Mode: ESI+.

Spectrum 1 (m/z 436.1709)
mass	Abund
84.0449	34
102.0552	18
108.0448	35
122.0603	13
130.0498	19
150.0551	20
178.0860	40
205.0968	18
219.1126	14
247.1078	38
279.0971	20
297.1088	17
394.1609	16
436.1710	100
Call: The ion is C20H26N3O8+. Energy setting: 27.5.
Fragment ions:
- 436.1710 precursor
- 394.1609 C18H24N3O7+ (C2H2O lost)
- 297.1088 C13H17N2O6+
- 247.1078 C13H15N2O3+
- 219.1126 C12H15N2O2+
- 205.0968 C11H13N2O2+
- 178.0860 C10H12NO2+
- 150.0551 C8H8NO2+
- 130.0498 C5H8NO3+
- 122.0603 C7H8NO+
- 108.0448 C6H6NO+
- 102.0552 C4H8NO2+
- 84.0449 C4H6NO+

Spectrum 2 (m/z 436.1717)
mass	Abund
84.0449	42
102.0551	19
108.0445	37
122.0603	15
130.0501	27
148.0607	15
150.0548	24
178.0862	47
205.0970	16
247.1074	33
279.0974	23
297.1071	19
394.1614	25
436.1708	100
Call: The ion is C20H26N3O8+. Energy setting: 27.5.
Fragment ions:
- 436.1708 precursor
- 394.1614 C18H24N3O7+ (C2H2O lost)
- 279.0974 C13H15N2O5+
- 247.1074 C13H15N2O3+
- 205.0970 C11H13N2O2+
- 178.0862 C10H12NO2+
- 150.0548 C8H8NO2+
- 148.0607 C5H10NO4+
- 130.0501 C5H8NO3+
- 122.0603 C7H8NO+
- 108.0445 C6H6NO+
- 102.0551 C4H8NO2+
- 84.0449 C4H6NO+

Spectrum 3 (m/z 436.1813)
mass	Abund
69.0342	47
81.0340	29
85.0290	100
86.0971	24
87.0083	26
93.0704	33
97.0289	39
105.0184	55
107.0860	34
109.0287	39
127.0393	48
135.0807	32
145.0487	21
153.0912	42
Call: The ion is C18H30NO11+. Energy setting: 27.5.
Fragment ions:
- 153.0912 C9H13O2+
- 135.0807 C9H11O+
- 127.0393 C6H7O3+
- 109.0287 C6H5O2+
- 107.0860 C8H11+
- 105.0184 C3H5O4+
- 97.0289 C5H5O2+
- 93.0704 C7H9+
- 87.0083 C3H3O3+
- 85.0290 C4H5O2+
- 81.0340 C5H5O+
- 69.0342 C4H5O+

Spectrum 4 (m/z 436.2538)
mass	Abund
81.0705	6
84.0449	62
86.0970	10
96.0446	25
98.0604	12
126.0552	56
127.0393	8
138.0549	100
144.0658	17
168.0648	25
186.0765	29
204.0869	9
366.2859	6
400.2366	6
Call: Likely formula C20H37NO9 ([M+H]+, ion C20H38NO9+). Energy setting: 27.5.
Fragment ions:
- 204.0869 C8H14NO5+
- 186.0765 C8H12NO4+
- 144.0658 C6H10NO3+
- 138.0549 C7H8NO2+
- 127.0393 C6H7O3+
- 126.0552 C6H8NO2+
- 98.0604 C5H8NO+
- 96.0446 C5H6NO+
- 86.0970 C5H12N+
- 84.0449 C4H6NO+
- 81.0705 C6H9+

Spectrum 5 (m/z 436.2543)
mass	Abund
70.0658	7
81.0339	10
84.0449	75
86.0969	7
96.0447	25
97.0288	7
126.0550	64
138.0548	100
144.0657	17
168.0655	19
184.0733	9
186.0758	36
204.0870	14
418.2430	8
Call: Likely formula C20H37NO9 ([M+H]+, ion C20H38NO9+). Energy setting: 27.5.
Fragment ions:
- 204.0870 C8H14NO5+
- 186.0758 C8H12NO4+
- 168.0655 C8H10NO3+
- 144.0657 C6H10NO3+
- 138.0548 C7H8NO2+
- 126.0550 C6H8NO2+
- 97.0288 C5H5O2+
- 96.0447 C5H6NO+
- 86.0969 C5H12N+
- 84.0449 C4H6NO+
- 81.0339 C5H5O+
- 70.0658 C4H8N+

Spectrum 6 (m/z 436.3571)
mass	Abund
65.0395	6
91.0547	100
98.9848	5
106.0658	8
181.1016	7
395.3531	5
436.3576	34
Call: The ion is C30H46NO+. Energy setting: 27.5.
Fragment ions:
- 436.3576 precursor
- 181.1016 C14H13+
- 106.0658 C7H8N+
- 91.0547 C7H7+
- 65.0395 C5H5+

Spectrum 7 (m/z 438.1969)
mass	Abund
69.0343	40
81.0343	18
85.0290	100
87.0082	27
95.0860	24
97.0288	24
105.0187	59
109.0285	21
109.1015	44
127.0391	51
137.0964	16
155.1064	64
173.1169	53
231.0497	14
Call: Likely formula C18H28O11 ([M+NH4]+, ion C18H32NO11+). Energy setting: 27.5.
Fragment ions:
- 231.0497 C9H11O7+
- 173.1169 C9H17O3+
- 155.1064 C9H15O2+
- 137.0964 C9H13O+
- 127.0391 C6H7O3+
- 109.1015 C8H13+
- 109.0285 C6H5O2+
- 105.0187 C3H5O4+
- 97.0288 C5H5O2+
- 95.0860 C7H11+
- 87.0082 C3H3O3+
- 85.0290 C4H5O2+
- 81.0343 C5H5O+
- 69.0343 C4H5O+

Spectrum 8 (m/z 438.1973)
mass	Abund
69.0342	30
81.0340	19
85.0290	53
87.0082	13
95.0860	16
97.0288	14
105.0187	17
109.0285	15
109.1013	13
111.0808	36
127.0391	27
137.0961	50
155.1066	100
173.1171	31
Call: Likely formula C18H28O11 ([M+NH4]+, ion C18H32NO11+). Energy setting: 27.5.
Fragment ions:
- 173.1171 C9H17O3+
- 155.1066 C9H15O2+
- 137.0961 C9H13O+
- 127.0391 C6H7O3+
- 111.0808 C7H11O+
- 109.1013 C8H13+
- 109.0285 C6H5O2+
- 105.0187 C3H5O4+
- 97.0288 C5H5O2+
- 95.0860 C7H11+
- 87.0082 C3H3O3+
- 85.0290 C4H5O2+
- 81.0340 C5H5O+
- 69.0342 C4H5O+

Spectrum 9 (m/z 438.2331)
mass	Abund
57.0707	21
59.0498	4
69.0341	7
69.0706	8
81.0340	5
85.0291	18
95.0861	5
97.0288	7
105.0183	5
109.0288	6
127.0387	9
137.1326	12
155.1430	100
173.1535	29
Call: Likely formula C19H32O10 ([M+NH4]+, ion C19H36NO10+). Energy setting: 27.5.
Fragment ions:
- 173.1535 C10H21O2+
- 155.1430 C10H19O+
- 137.1326 C10H17+
- 127.0387 C6H7O3+
- 109.0288 C6H5O2+
- 105.0183 C3H5O4+
- 97.0288 C5H5O2+
- 95.0861 C7H11+
- 85.0291 C4H5O2+
- 81.0340 C5H5O+
- 69.0706 C5H9+
- 69.0341 C4H5O+
- 59.0498 C3H7O+
- 57.0707 C4H9+

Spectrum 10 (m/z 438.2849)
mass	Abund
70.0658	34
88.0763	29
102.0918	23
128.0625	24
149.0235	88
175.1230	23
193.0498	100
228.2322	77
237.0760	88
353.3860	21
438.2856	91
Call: Best ion formula, uncertain: C24H40NO6+. Energy setting: 27.5.
Fragment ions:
- 438.2856 precursor
- 237.0760 C12H13O5+
- 228.2322 C14H30NO+
- 193.0498 C10H9O4+
- 149.0235 C8H5O3+
- 128.0625 C10H8+•
- 102.0918 C5H12NO+
- 88.0763 C4H10NO+
- 70.0658 C4H8N+

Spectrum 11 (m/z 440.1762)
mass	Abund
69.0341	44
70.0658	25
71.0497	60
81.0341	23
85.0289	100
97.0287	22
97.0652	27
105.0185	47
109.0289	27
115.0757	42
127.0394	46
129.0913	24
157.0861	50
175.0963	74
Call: The ion is C17H30NO12+. Energy setting: 27.5.
Fragment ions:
- 175.0963 C8H15O4+
- 157.0861 C8H13O3+
- 129.0913 C7H13O2+
- 127.0394 C6H7O3+
- 115.0757 C6H11O2+
- 109.0289 C6H5O2+
- 105.0185 C3H5O4+
- 97.0652 C6H9O+
- 97.0287 C5H5O2+
- 85.0289 C4H5O2+
- 81.0341 C5H5O+
- 71.0497 C4H7O+
- 69.0341 C4H5O+

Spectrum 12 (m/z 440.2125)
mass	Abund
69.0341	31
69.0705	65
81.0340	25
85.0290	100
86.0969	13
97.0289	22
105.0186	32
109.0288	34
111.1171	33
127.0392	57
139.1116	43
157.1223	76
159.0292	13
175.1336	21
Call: Likely formula C18H30O11 ([M+NH4]+, ion C18H34NO11+). Energy setting: 27.5.
Fragment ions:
- 175.1336 C9H19O3+
- 159.0292 C6H7O5+
- 157.1223 C9H17O2+
- 139.1116 C9H15O+
- 127.0392 C6H7O3+
- 111.1171 C8H15+
- 109.0288 C6H5O2+
- 105.0186 C3H5O4+
- 97.0289 C5H5O2+
- 85.0290 C4H5O2+
- 81.0340 C5H5O+
- 69.0705 C5H9+
- 69.0341 C4H5O+

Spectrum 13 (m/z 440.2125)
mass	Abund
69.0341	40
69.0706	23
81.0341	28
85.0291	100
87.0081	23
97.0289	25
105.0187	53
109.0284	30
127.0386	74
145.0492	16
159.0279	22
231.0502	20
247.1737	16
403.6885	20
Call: Likely formula C18H30O11 ([M+NH4]+, ion C18H34NO11+). Energy setting: 27.5.
Fragment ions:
- 231.0502 C9H11O7+
- 145.0492 C6H9O4+
- 127.0386 C6H7O3+
- 109.0284 C6H5O2+
- 105.0187 C3H5O4+
- 97.0289 C5H5O2+
- 87.0081 C3H3O3+
- 85.0291 C4H5O2+
- 81.0341 C5H5O+
- 69.0706 C5H9+
- 69.0341 C4H5O+

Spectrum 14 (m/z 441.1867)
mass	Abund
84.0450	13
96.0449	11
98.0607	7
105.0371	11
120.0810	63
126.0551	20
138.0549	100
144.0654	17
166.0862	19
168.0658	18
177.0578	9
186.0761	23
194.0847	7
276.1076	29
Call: Likely formula C20H28N2O9 ([M+H]+, ion C20H29N2O9+). Energy setting: 27.5.
Fragment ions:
- 276.1076 C11H18NO7+
- 186.0761 C8H12NO4+
- 168.0658 C8H10NO3+
- 166.0862 C9H12NO2+
- 144.0654 C6H10NO3+
- 138.0549 C7H8NO2+
- 126.0551 C6H8NO2+
- 120.0810 C8H10N+
- 98.0607 C5H8NO+
- 96.0449 C5H6NO+
- 84.0450 C4H6NO+

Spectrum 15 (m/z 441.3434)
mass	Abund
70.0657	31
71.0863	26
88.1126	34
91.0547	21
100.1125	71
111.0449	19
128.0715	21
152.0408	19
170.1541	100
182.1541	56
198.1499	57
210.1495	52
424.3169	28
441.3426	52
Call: Likely formula C23H44N4O4 ([M+H]+, ion C23H45N4O4+). Energy setting: 27.5.
Fragment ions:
- 441.3426 precursor
- 424.3169 C23H42N3O4+ (NH3 lost)
- 210.1495 C12H20NO2+
- 198.1499 C11H20NO2+
- 182.1541 C11H20NO+
- 170.1541 C10H20NO+
- 128.0715 C6H10NO2+
- 111.0449 C6H7O2+
- 100.1125 C6H14N+
- 91.0547 C7H7+
- 88.1126 C5H14N+
- 71.0863 C5H11+
- 70.0657 C4H8N+

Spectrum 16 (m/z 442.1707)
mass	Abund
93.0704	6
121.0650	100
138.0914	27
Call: Level 4: C20H28NO10+. Energy setting: 27.5.
Fragment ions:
- 121.0650 C8H9O+
- 93.0704 C7H9+

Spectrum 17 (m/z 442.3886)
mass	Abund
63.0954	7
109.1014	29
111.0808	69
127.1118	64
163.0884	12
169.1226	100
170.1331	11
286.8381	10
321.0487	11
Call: The ion is C26H52NO4+. Energy setting: 27.5.
Fragment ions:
- 169.1226 C10H17O2+
- 127.1118 C8H15O+
- 111.0808 C7H11O+
- 109.1014 C8H13+

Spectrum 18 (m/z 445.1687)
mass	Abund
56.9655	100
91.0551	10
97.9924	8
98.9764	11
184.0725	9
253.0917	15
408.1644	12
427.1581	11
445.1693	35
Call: Not annotated. Energy setting: 27.5.

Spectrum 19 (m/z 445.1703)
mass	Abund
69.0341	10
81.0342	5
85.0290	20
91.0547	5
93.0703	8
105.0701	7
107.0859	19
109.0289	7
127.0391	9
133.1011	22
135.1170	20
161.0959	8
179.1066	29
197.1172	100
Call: Likely formula C20H28O11 ([M+H]+, ion C20H29O11+). Energy setting: 27.5.
Fragment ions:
- 197.1172 C11H17O3+
- 179.1066 C11H15O2+
- 161.0959 C11H13O+
- 135.1170 C10H15+
- 133.1011 C10H13+
- 127.0391 C6H7O3+
- 109.0289 C6H5O2+
- 107.0859 C8H11+
- 105.0701 C8H9+
- 93.0703 C7H9+
- 91.0547 C7H7+
- 85.0290 C4H5O2+
- 81.0342 C5H5O+
- 69.0341 C4H5O+
Structure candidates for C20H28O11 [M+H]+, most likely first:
- 0.11 CC1(C)CC(OC2OC(COC(=O)CC(=O)O)C(O)C(O)C2O)CC2(C)OC(=O)C=C12 (in silico)
- 0.89 other

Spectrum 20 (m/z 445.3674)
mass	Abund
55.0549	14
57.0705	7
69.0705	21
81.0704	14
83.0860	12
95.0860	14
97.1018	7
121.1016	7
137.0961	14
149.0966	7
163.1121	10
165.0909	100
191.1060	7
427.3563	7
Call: The ion is C29H49O3+. Class: Prenol lipids. Energy setting: 27.5.
Fragment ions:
- 165.0909 C10H13O2+
- 163.1121 C11H15O+
- 149.0966 C10H13O+
- 137.0961 C9H13O+
- 121.1016 C9H13+
- 97.1018 C7H13+
- 95.0860 C7H11+
- 83.0860 C6H11+
- 81.0704 C6H9+
- 69.0705 C5H9+
- 57.0705 C4H9+
- 55.0549 C4H7+

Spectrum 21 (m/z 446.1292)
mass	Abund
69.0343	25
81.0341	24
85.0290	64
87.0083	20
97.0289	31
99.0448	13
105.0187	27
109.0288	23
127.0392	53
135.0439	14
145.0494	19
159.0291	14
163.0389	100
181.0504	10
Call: Likely formula C18H20O12 ([M+NH4]+, ion C18H24NO12+). Energy setting: 27.5.
Fragment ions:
- 181.0504 C9H9O4+
- 163.0389 C9H7O3+
- 159.0291 C6H7O5+
- 145.0494 C6H9O4+
- 135.0439 C8H7O2+
- 127.0392 C6H7O3+
- 109.0288 C6H5O2+
- 105.0187 C3H5O4+
- 99.0448 C5H7O2+
- 97.0289 C5H5O2+
- 87.0083 C3H3O3+
- 85.0290 C4H5O2+
- 81.0341 C5H5O+
- 69.0343 C4H5O+

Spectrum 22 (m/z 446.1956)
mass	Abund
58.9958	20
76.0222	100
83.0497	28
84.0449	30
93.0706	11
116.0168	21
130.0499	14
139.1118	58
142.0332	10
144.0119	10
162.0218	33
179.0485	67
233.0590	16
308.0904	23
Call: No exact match. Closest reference: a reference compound, CC(C)=CCCC(C)=CCNC(CCC(=O)NC(CS)C(=O)NCC(=O)O)C(=O)O ([M+H]+ 444.2163), shifted by +1.9793 (+O -CH2). Ion C19H32N3O7S+, neutral C19H31N3O7S. The link is tentative. Energy setting: 27.5.
Fragment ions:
- 233.0590 C8H13N2O4S+
- 162.0218 C5H8NO3S+
- 144.0119 C5H6NO2S+
- 142.0332 C6H8NOS+
- 139.1118 C9H15O+
- 130.0499 C5H8NO3+
- 116.0168 C4H6NOS+
- 84.0449 C4H6NO+
- 83.0497 C5H7O+
- 76.0222 C2H6NS+
- 58.9958 C2H3S+

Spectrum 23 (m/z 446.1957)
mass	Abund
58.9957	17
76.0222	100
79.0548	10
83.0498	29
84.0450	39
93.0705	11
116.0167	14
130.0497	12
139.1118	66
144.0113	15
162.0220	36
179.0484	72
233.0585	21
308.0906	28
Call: Level 3: related to the [M+H]+ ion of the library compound, CC(C)=CCCC(C)=CCNC(CCC(=O)NC(CS)C(=O)NCC(=O)O)C(=O)O, with +O -CH2 (+1.9793 Da). So [M+H]+ of C19H31N3O7S. The scaffold is a hypothesis. Energy setting: 27.5.
Fragment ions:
- 179.0484 C5H11N2O3S+
- 162.0220 C5H8NO3S+
- 144.0113 C5H6NO2S+
- 139.1118 C9H15O+
- 130.0497 C5H8NO3+
- 116.0167 C4H6NOS+
- 84.0450 C4H6NO+
- 83.0498 C5H7O+
- 79.0548 C6H7+
- 76.0222 C2H6NS+
- 58.9957 C2H3S+

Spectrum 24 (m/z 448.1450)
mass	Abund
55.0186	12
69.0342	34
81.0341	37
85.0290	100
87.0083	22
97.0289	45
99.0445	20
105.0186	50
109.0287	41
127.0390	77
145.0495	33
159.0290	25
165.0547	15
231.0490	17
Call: The ion is C18H26NO12+. Class: Organooxygen compounds. Energy setting: 27.5.
Fragment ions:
- 165.0547 C9H9O3+
- 159.0290 C6H7O5+
- 145.0495 C6H9O4+
- 127.0390 C6H7O3+
- 109.0287 C6H5O2+
- 105.0186 C3H5O4+
- 99.0445 C5H7O2+
- 97.0289 C5H5O2+
- 87.0083 C3H3O3+
- 85.0290 C4H5O2+
- 81.0341 C5H5O+
- 69.0342 C4H5O+
- 55.0186 C3H3O+

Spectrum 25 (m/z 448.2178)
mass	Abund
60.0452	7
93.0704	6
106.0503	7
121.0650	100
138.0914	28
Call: Level 4: C20H34NO10+. Energy setting: 27.5.
Fragment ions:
- 121.0650 C8H9O+
- 93.0704 C7H9+

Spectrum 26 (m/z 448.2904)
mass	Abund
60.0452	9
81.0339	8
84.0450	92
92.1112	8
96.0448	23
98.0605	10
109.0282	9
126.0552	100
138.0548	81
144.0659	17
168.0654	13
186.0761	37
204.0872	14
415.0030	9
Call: Likely formula C22H41NO8 ([M+H]+, ion C22H42NO8+). Energy setting: 27.5.
Fragment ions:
- 204.0872 C8H14NO5+
- 186.0761 C8H12NO4+
- 168.0654 C8H10NO3+
- 144.0659 C6H10NO3+
- 138.0548 C7H8NO2+
- 126.0552 C6H8NO2+
- 109.0282 C6H5O2+
- 98.0605 C5H8NO+
- 96.0448 C5H6NO+
- 84.0450 C4H6NO+
- 81.0339 C5H5O+
- 60.0452 C2H6NO+
Structure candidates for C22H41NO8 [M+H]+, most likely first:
- 0.09 CC(=O)N(C(=O)CCCCCCCCCCCCCO)C1C(O)OC(CO)C(O)C1O (in silico)
- 0.05 CCCCCCCCCCCC(O)CC(=O)C1(O)OC(CO)C(O)C(O)C1NC(C)=O
- 0.05 CCCCCCCCCCCC(O)CC(=O)OC1OC(CO)C(O)C(O)C1NC(C)=O
- 0.81 other

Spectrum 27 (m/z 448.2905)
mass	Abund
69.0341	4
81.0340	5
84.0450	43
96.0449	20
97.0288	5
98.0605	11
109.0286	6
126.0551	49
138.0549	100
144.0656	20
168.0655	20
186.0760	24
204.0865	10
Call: Likely formula C22H41NO8 ([M+H]+, ion C22H42NO8+). Energy setting: 27.5.
Fragment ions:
- 204.0865 C8H14NO5+
- 186.0760 C8H12NO4+
- 168.0655 C8H10NO3+
- 144.0656 C6H10NO3+
- 138.0549 C7H8NO2+
- 126.0551 C6H8NO2+
- 109.0286 C6H5O2+
- 98.0605 C5H8NO+
- 97.0288 C5H5O2+
- 96.0449 C5H6NO+
- 84.0450 C4H6NO+
- 81.0340 C5H5O+
- 69.0341 C4H5O+
Structure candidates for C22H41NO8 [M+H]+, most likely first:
- 0.09 CC(=O)N(C(=O)CCCCCCCCCCCCCO)C1C(O)OC(CO)C(O)C1O (in silico)
- 0.05 CCCCCCCCCCCC(O)CC(=O)C1(O)OC(CO)C(O)C(O)C1NC(C)=O
- 0.05 CCCCCCCCCCCC(O)CC(=O)OC1OC(CO)C(O)C(O)C1NC(C)=O
- 0.81 other

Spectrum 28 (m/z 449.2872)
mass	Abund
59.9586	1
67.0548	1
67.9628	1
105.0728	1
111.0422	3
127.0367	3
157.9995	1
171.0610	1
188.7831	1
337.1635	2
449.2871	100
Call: Unknown. Energy setting: 27.5.

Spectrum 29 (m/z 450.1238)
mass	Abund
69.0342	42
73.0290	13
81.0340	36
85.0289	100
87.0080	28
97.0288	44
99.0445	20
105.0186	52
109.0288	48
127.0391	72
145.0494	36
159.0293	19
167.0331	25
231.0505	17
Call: Best ion formula, uncertain: C17H24NO13+. Energy setting: 27.5.
Fragment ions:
- 231.0505 C9H11O7+
- 159.0293 C6H7O5+
- 145.0494 C6H9O4+
- 127.0391 C6H7O3+
- 109.0288 C6H5O2+
- 105.0186 C3H5O4+
- 99.0445 C5H7O2+
- 97.0288 C5H5O2+
- 87.0080 C3H3O3+
- 85.0289 C4H5O2+
- 81.0340 C5H5O+
- 73.0290 C3H5O2+
- 69.0342 C4H5O+

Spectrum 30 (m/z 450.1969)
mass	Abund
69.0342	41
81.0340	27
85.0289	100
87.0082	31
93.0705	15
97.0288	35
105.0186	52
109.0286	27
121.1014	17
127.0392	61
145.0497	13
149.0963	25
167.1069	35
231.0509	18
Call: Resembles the [M+NH4]+ spectrum of jasminoside R (CC1=C(C(=O)OC2OC(COC3OC(CO)C(O)C(O)C3O)C(O)C(O)C2O)C(C)(C)CC=C1, m/z 508.2389); the precursor differs by -C3H6O. Ion C19H32NO11+, neutral C19H28O11. The scaffold is a hypothesis. Energy setting: 27.5.
Fragment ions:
- 231.0509 C9H11O7+
- 167.1069 C10H15O2+
- 149.0963 C10H13O+
- 145.0497 C6H9O4+
- 127.0392 C6H7O3+
- 121.1014 C9H13+
- 109.0286 C6H5O2+
- 105.0186 C3H5O4+
- 97.0288 C5H5O2+
- 93.0705 C7H9+
- 87.0082 C3H3O3+
- 85.0289 C4H5O2+
- 81.0340 C5H5O+
- 69.0342 C4H5O+

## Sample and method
Source given for the study: Physcomitrium patens
Acquired on: Q Exactive
Title: Reference metabolome of Physcomitrium patens, several tissues, redundant spectra removed
